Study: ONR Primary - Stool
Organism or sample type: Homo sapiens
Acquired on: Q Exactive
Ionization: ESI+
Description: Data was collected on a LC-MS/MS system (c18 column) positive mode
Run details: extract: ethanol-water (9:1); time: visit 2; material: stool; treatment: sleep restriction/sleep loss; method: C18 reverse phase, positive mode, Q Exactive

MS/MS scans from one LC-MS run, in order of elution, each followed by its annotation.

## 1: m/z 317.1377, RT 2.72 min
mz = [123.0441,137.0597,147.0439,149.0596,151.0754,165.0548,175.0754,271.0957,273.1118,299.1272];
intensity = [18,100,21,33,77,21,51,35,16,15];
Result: The ion is C18H21O5+.
Annotated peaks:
123.0441: C7H7O2+
137.0597: C8H9O2+
147.0439: C9H7O2+
149.0596: C9H9O2+
151.0754: C9H11O2+
165.0548: C9H9O3+
175.0754: C11H11O2+
271.0957: C16H15O4+ (loss of C2H6O)
273.1118: C16H17O4+ (loss of C2H4O)
299.1272: C18H19O4+ (loss of H2O)

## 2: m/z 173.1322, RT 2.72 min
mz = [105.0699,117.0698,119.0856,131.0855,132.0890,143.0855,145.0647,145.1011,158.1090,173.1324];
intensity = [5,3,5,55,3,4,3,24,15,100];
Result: The ion is C13H17+.
Annotated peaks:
105.0699: C8H9+ (loss of C5H8)
117.0698: C9H9+ (loss of C4H8)
119.0856: C9H11+ (loss of C4H6)
131.0855: C10H11+ (loss of C3H6)
143.0855: C11H11+ (loss of C2H6)
145.1011: C11H13+ (loss of C2H4)
158.1090: C12H14+•
173.1324: precursor

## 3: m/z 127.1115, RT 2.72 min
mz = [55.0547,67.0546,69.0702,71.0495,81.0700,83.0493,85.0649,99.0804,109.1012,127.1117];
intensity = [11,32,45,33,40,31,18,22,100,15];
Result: The ion is C8H15O+.
Annotated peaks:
55.0547: C4H7+ (loss of C4H8O)
67.0546: C5H7+ (loss of C3H8O)
69.0702: C5H9+ (loss of C3H6O)
71.0495: C4H7O+ (loss of C4H8)
81.0700: C6H9+ (loss of C2H6O)
83.0493: C5H7O+ (loss of C3H8)
85.0649: C5H9O+ (loss of C3H6)
99.0804: C6H11O+ (loss of C2H4)
109.1012: C8H13+ (loss of H2O)
127.1117: precursor

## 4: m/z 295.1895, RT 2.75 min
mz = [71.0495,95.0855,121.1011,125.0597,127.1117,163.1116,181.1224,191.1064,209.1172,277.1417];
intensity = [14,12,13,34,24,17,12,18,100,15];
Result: The ion is C17H27O4+.
Annotated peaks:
71.0495: C4H7O+
95.0855: C7H11+
125.0597: C7H9O2+
127.1117: C8H15O+
163.1116: C11H15O+
181.1224: C11H17O2+
191.1064: C12H15O2+
209.1172: C12H17O3+ (loss of C5H10O)

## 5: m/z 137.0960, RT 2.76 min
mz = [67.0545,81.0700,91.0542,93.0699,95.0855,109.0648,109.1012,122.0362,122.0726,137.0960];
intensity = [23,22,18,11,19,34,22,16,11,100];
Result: The ion is C9H13O+.
Annotated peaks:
67.0545: C5H7+ (loss of C4H6O)
81.0700: C6H9+ (loss of C3H4O)
91.0542: C7H7+ (loss of C2H6O)
93.0699: C7H9+ (loss of C2H4O)
95.0855: C7H11+ (loss of C2H2O)
109.0648: C7H9O+ (loss of C2H4)
109.1012: C8H13+ (loss of CO)
122.0726: C8H10O+•
137.0960: precursor

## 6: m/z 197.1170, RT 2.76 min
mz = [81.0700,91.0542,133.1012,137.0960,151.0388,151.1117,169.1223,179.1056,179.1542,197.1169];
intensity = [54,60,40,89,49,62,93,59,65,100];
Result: The ion is C11H17O3+.
Annotated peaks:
81.0700: C6H9+
91.0542: C7H7+
137.0960: C9H13O+ (loss of C2H4O2)
151.1117: C10H15O+ (loss of CH2O2)
169.1223: C10H17O2+ (loss of CO)
197.1169: precursor

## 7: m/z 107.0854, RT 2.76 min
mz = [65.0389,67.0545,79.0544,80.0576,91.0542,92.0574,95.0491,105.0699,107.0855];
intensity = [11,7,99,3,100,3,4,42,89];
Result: The ion is C8H11+.
Annotated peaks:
65.0389: C5H5+ (loss of C3H6)
67.0545: C5H7+ (loss of C3H4)
79.0544: C6H7+ (loss of C2H4)
91.0542: C7H7+ (loss of CH4)
107.0855: precursor

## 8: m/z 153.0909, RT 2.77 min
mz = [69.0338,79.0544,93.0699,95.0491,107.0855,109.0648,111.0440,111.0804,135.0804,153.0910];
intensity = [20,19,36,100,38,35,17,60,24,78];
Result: The ion is C9H13O2+.
Annotated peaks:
69.0338: C4H5O+ (loss of C5H8O)
79.0544: C6H7+ (loss of C3H6O2)
93.0699: C7H9+ (loss of C2H4O2)
95.0491: C6H7O+ (loss of C3H6O)
107.0855: C8H11+ (loss of CH2O2)
109.0648: C7H9O+ (loss of C2H4O)
111.0440: C6H7O2+ (loss of C3H6)
111.0804: C7H11O+ (loss of C2H2O)
153.0910: precursor
